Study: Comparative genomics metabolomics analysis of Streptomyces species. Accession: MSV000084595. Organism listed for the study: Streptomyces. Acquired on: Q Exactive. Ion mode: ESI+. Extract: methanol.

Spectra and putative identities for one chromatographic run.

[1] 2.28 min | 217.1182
73.0290 6 C3H5O2+ loss of C6H12N2O2
74.0606 3
86.0605 100 C4H8NO+ loss of C5H9NO3
128.0707 11 C6H10NO2+ loss of C3H7NO2
140.0705 8 C7H10NO2+ loss of C2H7NO2
145.0970 3
146.0811 2
158.0811 47 C7H12NO3+ loss of C2H5NO
199.1077 3
217.1185 3 C9H17N2O4+ precursor
Assignment: C9H17N2O4+; most likely C9H16N2O4 as [M+H]+. No structure assigned. Likely class: Carboxylic acids and derivatives. Confidence 0.89.

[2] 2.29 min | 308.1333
84.0450 5 C4H6NO+
96.0448 9 C5H6NO+
98.0605 7 C5H8NO+
109.0287 3
126.0551 18 C6H8NO2+ loss of C6H14O6
138.0550 100 C7H8NO2+ loss of C5H14O6
139.0727 4
144.0655 20 C6H10NO3+ loss of C6H12O5
153.0520 5
168.0655 18 C8H10NO3+ loss of C4H12O5
182.0788 2
185.0982 3
186.0761 18 C8H12NO4+ loss of C4H10O4
276.1075 9 C11H18NO7+ loss of CH4O
Assignment: C12H22NO8+; most likely C12H21NO8 as [M+H]+. No structure assigned. Likely class: Organooxygen compounds. Confidence 0.99.
Structure candidates for C12H21NO8 [M+H]+, most likely first: COC1OC(CO)C(O)C(OC(C)C(=O)O)C1NC(C)=O, p=47% | none of these, p=53%

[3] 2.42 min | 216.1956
72.0451 6 C3H6NO+ loss of C9H20O
76.0763 30 C3H10NO+ loss of C9H16O
81.0705 2
84.0814 6 C5H10N+ loss of C7H16O2
85.0654 7 C5H9O+ loss of C7H17NO
86.0607 7 C4H8NO+ loss of C8H18O
100.0761 3
116.1073 76 C6H14NO+ loss of C6H12O
123.1170 2
128.0710 2
155.9788 5
173.9897 7
199.1070 3
216.1958 100 C12H26NO2+ precursor
Assignment: C12H26NO2+; most likely C12H25NO2 as [M+H]+. No structure assigned. Confidence 0.98.

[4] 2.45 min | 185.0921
70.0658 9 C4H8N+ loss of C4H5NO3
72.0451 17 C3H6NO+ loss of C5H7NO2
73.0291 20 C3H5O2+ loss of C5H8N2O
84.0450 24 C4H6NO+ loss of C4H7NO2
114.0553 41 C5H8NO2+ loss of C3H5NO
125.0714 2
126.0552 100 C6H8NO2+ loss of C2H5NO
144.0656 4
157.0972 2
167.0815 2
185.0918 11 C8H13N2O3+ precursor
Assignment: The ion is C8H13N2O3+. Confidence 0.99.

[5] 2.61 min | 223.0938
97.0650 5
127.0728 18
135.0665 28 C6H7N4+ loss of C2H4N2O2
139.0729 7
152.0678 3
160.0619 4 C7H6N5+ loss of CH5NO2
167.1041 4 C6H11N6+ loss of C2O2
177.0882 20 C7H9N6+ loss of CH2O2
179.1026 3
181.0717 11 C7H9N4O2+ loss of CH2N2
195.0988 4 C7H11N6O+ loss of CO
205.0830 18 C8H9N6O+ loss of H2O
205.1016 5
223.0935 100 C8H11N6O2+ precursor
Assignment: C8H11N6O2+; most likely C8H10N6O2 as [M+H]+. No structure assigned. Confidence 0.94.
Structure candidates for C8H10N6O2 [M+H]+, most likely first: C#CCC(Nc1nc(N)nc(N)n1)C(=O)O (in silico), p=17% | none of these, p=83%

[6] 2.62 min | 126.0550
72.0450 28 C3H6NO+ loss of C3H2O
73.0290 9 C3H5O2+ loss of C3H3N
80.0500 17 C5H6N+ loss of CH2O2
81.0340 6 C5H5O+ loss of CH3NO
81.0705 6
84.0449 100 C4H6NO+ loss of C2H2O
84.9602 38
98.0605 19 C5H8NO+ loss of CO
98.0968 8
102.9709 10
108.0446 30 C6H6NO+ loss of H2O
109.0288 8 C6H5O2+ loss of NH3
120.9811 11
126.0551 81 C6H8NO2+ precursor
Assignment: C6H8NO2+; most likely C6H7NO2 as [M+H]+. No structure assigned. Confidence 0.91.
Structure candidates for C6H7NO2 [M+H]+, most likely first: 1-(3-hydroxy-1H-pyrrol-2-yl)ethanone, CC(=O)c1[nH]ccc1O, p=4% | CC(=O)c1cc[nH]c1O (in silico), p=4% | 1-(5-hydroxy-1H-pyrrol-2-yl)ethanone, CC(=O)c1ccc(O)[nH]1, p=4% | none of these, p=88%

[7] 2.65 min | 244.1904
81.0705 4 C6H9+ loss of C7H17NO3
83.0861 2
84.0813 3
85.0652 9 C5H9O+ loss of C8H17NO2
87.0446 54 C4H7O2+ loss of C9H19NO
104.0709 23 C4H10NO2+ loss of C9H16O
114.0553 3
123.1171 5 C9H15+ loss of C4H11NO3
140.0706 4
142.0508 2
144.1019 74 C7H14NO2+ loss of C6H12O
148.1565 2
149.1887 2
244.1905 100 C13H26NO3+ precursor
Assignment: C13H26NO3+; most likely C13H25NO3 as [M+H]+. No structure assigned. Likely class: Piperidines. Confidence 0.98.
Structure candidates for C13H25NO3 [M+H]+, most likely first: CC(=O)OCCN1C(C)(C)CC(O)CC1(C)C (in silico), p=13% | CC1(C)CC(O)CC(C)(C)N1CCCC(=O)O, p=6% | none of these, p=81%

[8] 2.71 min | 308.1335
84.0449 6 C4H6NO+
96.0448 9 C5H6NO+
97.0289 2
98.0605 6 C5H8NO+
109.0286 3
126.0551 18 C6H8NO2+ loss of C6H14O6
138.0549 100 C7H8NO2+ loss of C5H14O6
139.0726 3
144.0655 20 C6H10NO3+ loss of C6H12O5
168.0654 18 C8H10NO3+ loss of C4H12O5
186.0761 18 C8H12NO4+ loss of C4H10O4
276.1075 9 C11H18NO7+ loss of CH4O
Assignment: C12H22NO8+; most likely C12H21NO8 as [M+H]+. No structure assigned. Confidence 0.99.
Structure candidates for C12H21NO8 [M+H]+, most likely first: COC1OC(CO)C(O)C(OC(C)C(=O)O)C1NC(C)=O, p=47% | none of these, p=53%

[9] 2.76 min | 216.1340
72.0451 85 C3H6NO+ loss of C6H12N2O2
76.0763 41 C3H10NO+ loss of C6H8N2O2
81.0705 6 C6H9+ loss of C3H9N3O3
84.0815 8 C5H10N+ loss of C4H8N2O3
85.0653 7 C5H9O+ loss of C4H9N3O2
86.0605 22 C4H8NO+ loss of C5H10N2O2
100.0761 22 C5H10NO+ loss of C4H8N2O2
111.0443 9 C6H7O2+ loss of C3H11N3O
116.1072 100 C6H14NO+ loss of C3H4N2O2
128.0707 20 C6H10NO2+ loss of C3H8N2O
140.0706 10 C7H10NO2+ loss of C2H8N2O
154.0862 13 C8H12NO2+ loss of CH6N2O
171.1128 10 C8H15N2O2+ loss of CH3NO
199.1077 31 C9H15N2O3+ loss of NH3
Assignment: C9H18N3O3+; most likely C9H17N3O3 as [M+H]+. No structure assigned. Confidence 0.72.

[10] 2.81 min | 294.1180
84.0450 13 C4H6NO+
96.0448 10 C5H6NO+ loss of C6H14O7
97.0287 3 C5H5O2+ loss of C6H15NO6
98.0605 8 C5H8NO+ loss of C6H12O7
109.0286 4 C6H5O2+ loss of C5H15NO6
126.0551 30 C6H8NO2+ loss of C5H12O6
127.0729 3
138.0549 100 C7H8NO2+ loss of C4H12O6
144.0655 20 C6H10NO3+ loss of C5H10O5
168.0655 20 C8H10NO3+ loss of C3H10O5
173.9902 3
186.0762 17 C8H12NO4+ loss of C3H8O4
276.1075 9 C11H18NO7+ loss of H2O
Assignment: Level 2: N-Acetylmuramic Acid | C11H19NO8 | [M+H]+ | CC(=O)NC1C(O)OC(CO)C(O)C1OC(C)C(=O)O. Class: Organic oxygen compounds > Organooxygen compounds.

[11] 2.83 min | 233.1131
72.0815 32 C4H10N+ loss of C5H7NO5
74.0607 100 C3H8NO+ loss of C6H9NO4
76.9286 27
86.0605 49 C4H8NO+ loss of C5H9NO4
102.0553 33 C4H8NO2+ loss of C5H9NO3
114.0552 25 C5H8NO2+ loss of C4H9NO3
116.0709 33 C5H10NO2+ loss of C4H7NO3
120.0657 56 C4H10NO3+ loss of C5H7NO2
134.0815 24 C5H12NO3+ loss of C4H5NO2
172.9526 34
172.9884 38
173.0918 32 C7H13N2O3+ loss of C2H4O2
190.9629 27
215.1022 28 C9H15N2O4+ loss of H2O
Assignment: C9H17N2O5+; most likely C9H16N2O5 as [M+H]+. No structure assigned. Likely class: Carboxylic acids and derivatives. Confidence 0.97.

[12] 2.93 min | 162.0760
70.0659 9 C4H8N+ loss of C2H4O4
74.0607 31 C3H8NO+ loss of C3H4O3
82.0657 28 C5H8N+ loss of CH4O4
84.0450 30 C4H6NO+ loss of C2H6O3
86.0606 43 C4H8NO+ loss of C2H4O3
87.0445 19 C4H7O2+ loss of C2H5NO2
88.0399 29 C3H6NO2+ loss of C3H6O2
100.0398 15 C4H6NO2+ loss of C2H6O2
102.0553 100 C4H8NO2+ loss of C2H4O2
116.0709 31 C5H10NO2+ loss of CH2O2
120.0809 11
126.0554 12 C6H8NO2+ loss of 2 H2O
144.0655 65 C6H10NO3+ loss of H2O
162.0767 48 C6H12NO4+ precursor
Assignment: The ion is C6H12NO4+. Confidence 1.00.

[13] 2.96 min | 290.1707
100.0762 18 C5H10NO+ loss of C7H14N2O4
128.0707 17 C6H10NO2+ loss of C6H14N2O3
145.0971 22 C6H13N2O2+ loss of C6H11NO3
146.0811 100 C6H12NO3+ loss of C6H12N2O2
154.0862 34 C8H12NO2+ loss of C4H12N2O3
163.1077 12 C6H15N2O3+ loss of C6H9NO2
171.1128 15 C8H15N2O2+ loss of C4H9NO3
172.0968 12 C8H14NO3+ loss of C4H10N2O2
245.1488 12
255.1335 12
262.1766 9 C11H24N3O4+ loss of CO
272.1596 14
273.1442 14 C12H21N2O5+ loss of NH3
290.1690 12 C12H24N3O5+ precursor
Assignment: C12H24N3O5+; most likely C12H23N3O5 as [M+H]+. No structure assigned. Likely class: Carboxylic acids and derivatives. Confidence 0.75.

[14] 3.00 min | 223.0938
96.0560 4 C4H6N3+ loss of C4H5N3O2
127.0730 15
135.0666 26 C6H7N4+ loss of C2H4N2O2
137.0457 5 C5H5N4O+ loss of C3H6N2O
139.0728 5
163.0728 15 C6H7N6+ loss of C2H4O2
177.0884 24 C7H9N6+ loss of CH2O2
179.1039 5 C7H11N6+ loss of CO2
181.0715 11
191.0674 24 C7H7N6O+ loss of CH4O
195.0991 4 C7H11N6O+ loss of CO
205.0833 13 C8H9N6O+ loss of H2O
209.0781 32 C7H9N6O2+ loss of CH2
223.0935 100 C8H11N6O2+ precursor
Assignment: C8H11N6O2+; most likely C8H10N6O2 as [M+H]+. No structure assigned. Confidence 0.80.

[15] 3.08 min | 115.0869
70.0658 100 C4H8N+ loss of CH3NO
87.0082 11
87.0446 11
97.0764 8 C5H9N2+ loss of H2O
115.0869 24 C5H11N2O+ precursor
Assignment: The ion is C5H11N2O+. Likely class: Carboxylic acids and derivatives. Confidence 1.00.
Structure candidates, most likely first: 3-aminopiperidin-2-one, NC1CCCNC1=O as [M+H]+, p=18% | Ornithine, NCCCC(N)C(=O)O as [M+H-H2O]+, p=10% | none of these, p=72%

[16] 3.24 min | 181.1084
84.9603 41
97.0765 8 C5H9N2+ loss of C3H4N2O
98.0716 5 C4H8N3+ loss of C4H5NO
102.9707 13
110.0714 3
120.9809 9
121.0762 3
122.0706 4
126.0901 9
139.0977 100 C6H11N4+ loss of C2H2O
152.0816 3
162.9736 3
163.0978 5 C8H11N4+ loss of H2O
181.1084 75 C8H13N4O+ precursor
Assignment: C8H13N4O+; most likely C8H12N4O as [M+H]+. No structure assigned. Confidence 0.91.

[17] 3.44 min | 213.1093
85.0514 4
125.0824 2
153.0883 12
167.1040 100 C6H11N6+ loss of CH2O2
213.1093 27 C7H13N6O2+ precursor
Assignment: C7H13N6O2+; most likely C7H12N6O2 as [M+H]+. No structure assigned. Likely class: Carboxylic acids and derivatives. Confidence 1.00.
Structure candidates for C7H12N6O2 [M+H]+, most likely first: CCC(Nc1nc(N)nc(N)n1)C(=O)O (in silico), p=15% | CC(C)(Nc1nc(N)nc(N)n1)C(=O)O (in silico), p=3% | none of these, p=82%

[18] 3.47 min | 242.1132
80.0494 2
83.0610 8 C4H7N2+ loss of C6H9NO4
84.9597 3
134.0709 2
164.0818 70 C8H10N3O+ loss of C2H6O3
210.0873 100 C9H12N3O3+ loss of CH4O
242.1138 37 C10H16N3O4+ precursor
Assignment: C10H16N3O4+; most likely C10H15N3O4 as [M+H]+. No structure assigned. Confidence 0.99.

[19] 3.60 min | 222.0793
70.0659 2
84.9605 2
88.0399 25 C3H6NO2+ loss of C5H10O2S
98.0606 32 C5H8NO+ loss of C3H8O3S
102.0556 2
107.0496 7 C7H7O+ loss of CH9NO3S
116.0709 8 C5H10NO2+ loss of C3H6O2S
120.0808 7 C8H10N+ loss of H6O4S
127.0730 2
139.0734 4
158.0812 100 C7H12NO3+ loss of CH4OS
180.0692 3
222.0787 2 C8H16NO4S+ precursor
Assignment: C8H16NO4S+; most likely C8H15NO4S as [M+H]+. No structure assigned. Confidence 0.98.

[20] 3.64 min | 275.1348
72.0450 20 C3H6NO+
105.0662 30 C3H9N2O2+ loss of C7H10N2O3
114.0553 100 C5H8NO2+ loss of C5H11N3O3
136.9579 18
141.0659 13 C6H9N2O2+ loss of C4H10N2O3
142.0499 11 C6H8NO3+ loss of C4H11N3O2
154.9686 42
162.0870 15 C5H12N3O3+ loss of C5H7NO2
172.9793 9
196.9615 10
200.1029 14 C8H14N3O3+ loss of C2H5NO2
214.9718 40
218.1135 16 C8H16N3O4+ loss of C2H3NO
244.0928 9 C9H14N3O5+ loss of CH5N
Assignment: C10H19N4O5+; most likely C10H18N4O5 as [M+H]+. No structure assigned. Confidence 0.94.

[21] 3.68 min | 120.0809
79.0218 23
91.0547 4 C7H7+ loss of CH3N
93.0703 10 C7H9+ loss of HCN
95.0495 2
103.0546 36 C8H7+ loss of NH3
118.0652 1
120.0809 100 C8H10N+ precursor
Assignment: The ion is C8H10N+. Confidence 1.00.

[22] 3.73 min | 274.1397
72.0451 36 C3H6NO+
84.0449 19 C4H6NO+ loss of C7H14N2O4
86.0970 70 C5H12N+ loss of C6H8N2O5
88.0764 16 C4H10NO+ loss of C7H10N2O4
90.0556 22 C3H8NO2+ loss of C8H12N2O3
98.0605 20 C5H8NO+ loss of C6H12N2O4
114.0553 100 C5H8NO2+ loss of C6H12N2O3
126.0550 58 C6H8NO2+ loss of C5H12N2O3
144.0655 39 C6H10NO3+ loss of C5H10N2O2
157.1335 58 C8H17N2O+ loss of C3H3NO4
161.0920 88 C6H13N2O3+ loss of C5H7NO2
185.0921 50 C8H13N2O3+ loss of C3H7NO2
185.1281 20 C9H17N2O2+ loss of C2H3NO3
274.1375 17 C11H20N3O5+ precursor
Assignment: C11H20N3O5+; most likely C11H19N3O5 as [M+H]+. No structure assigned. Confidence 0.93.
Structure candidates for C11H19N3O5 [M+H]+, most likely first: CC(=O)NC(C)C(=O)NC(C)C(=O)NC(C)C(=O)O, p=18% | CC(=O)NCCC(=O)NCCC(=O)NC(C)C(=O)O (in silico), p=3% | none of these, p=79%

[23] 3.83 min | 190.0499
72.0816 5
100.0398 16
107.9067 4
112.0397 3
130.0655 3
143.9271 5
144.0806 2
154.0863 2
162.0550 100 C9H8NO2+ loss of CO
166.9429 9
172.0969 9
190.0499 46 C10H8NO3+ precursor
Assignment: C10H8NO3+; most likely C10H7NO3 as [M+H]+. No structure assigned. Confidence 0.92.
Structure candidates for C10H7NO3 [M+H]+, most likely first: Kynurenic acid, O=C(O)c1cc(=O)c2ccccc2[nH]1, p=27% | 8-hydroxy-2-quinolinecarboxylic acid, O=C(O)c1ccc2cccc(O)c2n1, p=6% | none of these, p=67%

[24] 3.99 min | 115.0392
70.0658 10
72.0814 4
73.0290 8 C3H5O2+ loss of C2H2O
73.0655 3
79.0549 3
87.0082 79 C3H3O3+ loss of C2H4
87.0446 100 C4H7O2+ loss of CO
88.9691 4
91.0579 2
97.0290 13 C5H5O2+ loss of H2O
97.0653 6
115.0393 99 C5H7O3+ precursor
Assignment: The ion is best explained as C5H7O3+.

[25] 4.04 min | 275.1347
70.0658 6 C4H8N+
72.0451 20 C3H6NO+
88.0399 10 C3H6NO2+ loss of C7H13N3O3
105.0663 28 C3H9N2O2+ loss of C7H10N2O3
114.0553 100 C5H8NO2+ loss of C5H11N3O3
136.9581 9
141.0659 15 C6H9N2O2+ loss of C4H10N2O3
142.0500 10 C6H8NO3+ loss of C4H11N3O2
154.9686 21
162.0871 14 C5H12N3O3+ loss of C5H7NO2
200.1031 12 C8H14N3O3+ loss of C2H5NO2
214.9719 21
218.1137 14 C8H16N3O4+ loss of C2H3NO
244.0926 10 C9H14N3O5+ loss of CH5N
Assignment: C10H19N4O5+; most likely C10H18N4O5 as [M+H]+. No structure assigned. Confidence 0.96.

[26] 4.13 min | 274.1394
72.0451 29 C3H6NO+
84.0450 19 C4H6NO+ loss of C7H14N2O4
88.0761 7 C4H10NO+ loss of C7H10N2O4
98.0604 66 C5H8NO+ loss of C6H12N2O4
101.0713 47 C4H9N2O+ loss of C7H11NO4
114.0552 95 C5H8NO2+ loss of C6H12N2O3
115.0869 19 C5H11N2O+ loss of C6H9NO4
125.0710 18 C6H9N2O+ loss of C5H11NO4
130.0497 6 C5H8NO3+ loss of C6H12N2O2
131.0816 14 C5H11N2O2+ loss of C6H9NO3
143.0815 100 C6H11N2O2+ loss of C5H9NO3
144.0656 34 C6H10NO3+ loss of C5H10N2O2
161.0921 55 C6H13N2O3+ loss of C5H7NO2
185.0921 19 C8H13N2O3+ loss of C3H7NO2
Assignment: C11H20N3O5+; most likely C11H19N3O5 as [M+H]+. No structure assigned. Confidence 0.98.
Structure candidates for C11H19N3O5 [M+H]+, most likely first: CNC(=O)CCC(NC(=O)CCNC(C)=O)C(=O)O (in silico), p=13% | CC(=O)NC(C)C(=O)NC(C)C(=O)NC(C)C(=O)O, p=12% | none of these, p=75%

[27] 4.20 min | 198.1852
71.0863 5 C5H11+ loss of C7H13NO
72.0450 9 C3H6NO+ loss of C9H18
72.0815 7 C4H10N+ loss of C8H14O
81.0706 7 C6H9+ loss of C6H15NO
83.0861 70 C6H11+ loss of C6H13NO
86.0606 18 C4H8NO+ loss of C8H16
96.0812 4
97.1015 20 C7H13+ loss of C5H11NO
98.0603 5 C5H8NO+ loss of C7H16
100.0682 3
114.0921 4 C6H12NO+ loss of C6H12
138.0559 4
156.1748 100 C10H22N+ loss of C2H2O
198.1853 68 C12H24NO+ precursor
Assignment: C12H24NO+; most likely C12H23NO as [M+H]+. No structure assigned. Confidence 0.86.

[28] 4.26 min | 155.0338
71.0498 86 C4H7O+ loss of C3O3
81.0341 100 C5H5O+ loss of C2H2O3
81.0706 16
85.0514 12
95.0497 8
98.9847 8
99.0443 51 C5H7O2+ loss of C2O2
109.0287 57 C6H5O2+ loss of CH2O2
109.0650 14
127.0392 24 C6H7O3+ loss of CO
127.0728 95
137.0237 9 C7H5O3+ loss of H2O
137.0595 9
155.0342 33 C7H7O4+ precursor
Assignment: The ion is C7H7O4+. Confidence 1.00.

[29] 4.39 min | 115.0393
70.0657 5
72.0451 3
72.0814 5
73.0291 9 C3H5O2+ loss of C2H2O
73.0481 3
73.0655 3
83.0134 12 C4H3O2+ loss of CH4O
85.0291 3
87.0082 63 C3H3O3+ loss of C2H4
87.0446 66 C4H7O2+ loss of CO
88.9690 2
97.0291 7 C5H5O2+ loss of H2O
97.0651 5
115.0393 100 C5H7O3+ precursor
Assignment: The ion is C5H7O3+. Confidence 0.96.
Structure candidates for C5H6O3 [M+H]+, most likely first: 5-methoxyfuran-3-one, COC1=CC(=O)CO1, p=6% | 4-Methoxy-2(5H)-furanone, COC1=CC(=O)OC1, p=4% | none of these, p=90%

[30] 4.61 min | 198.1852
71.0862 5 C5H11+ loss of C7H13NO
72.0452 7 C3H6NO+ loss of C9H18
72.0814 7 C4H10N+ loss of C8H14O
81.0711 3
82.0659 3
83.0862 66 C6H11+ loss of C6H13NO
86.0353 4
86.0606 21 C4H8NO+ loss of C8H16
97.1016 20 C7H13+ loss of C5H11NO
100.0764 6 C5H10NO+ loss of C7H14
111.0812 4 C7H11O+ loss of C5H13N
120.8786 4
156.1747 100 C10H22N+ loss of C2H2O
198.1852 65 C12H24NO+ precursor
Assignment: C12H24NO+; most likely C12H23NO as [M+H]+. No structure assigned. Confidence 0.86.

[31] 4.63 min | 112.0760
70.0658 100 C4H8N+ loss of C2H2O
84.0449 3
84.0531 2
84.0812 3
94.0293 6
94.0656 2
95.0246 7
95.0497 2
112.0761 24 C6H10NO+ precursor
Assignment: The ion is C6H10NO+. Confidence 0.98.

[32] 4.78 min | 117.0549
71.0498 47 C4H7O+ loss of CH2O2
71.9966 4
72.0816 12
73.0291 33 C3H5O2+ loss of C2H4O
76.0261 5
81.0341 7 C5H5O+ loss of 2 H2O
85.0289 100 C4H5O2+ loss of CH4O
87.0447 6 C4H7O2+ loss of CH2O
93.0371 9
94.0365 13
99.0446 34 C5H7O2+ loss of H2O
100.1125 14
115.0543 7
117.0549 36 C5H9O3+ precursor
Assignment: C5H9O3+; most likely C5H8O3 as [M+H]+. No structure assigned. Confidence 0.75.

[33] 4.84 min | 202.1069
82.0657 20 C5H8N+ loss of C4H8O4
83.0497 27 C5H7O+ loss of C4H9NO3
100.0761 78 C5H10NO+ loss of C4H6O3
111.0444 100 C6H7O2+ loss of C3H9NO2
114.0551 25 C5H8NO2+ loss of C4H8O2
127.0729 49
128.0707 71 C6H10NO2+ loss of C3H6O2
129.0547 39 C6H9O3+ loss of C3H7NO
139.0726 39
142.0499 41 C6H8NO3+ loss of C3H8O
142.0868 15 C7H12NO2+ loss of C2H4O2
184.0611 16
184.0969 21 C9H14NO3+ loss of H2O
202.1081 30 C9H16NO4+ precursor
Assignment: Ion formula probably C9H16NO4+. Confidence 0.81.
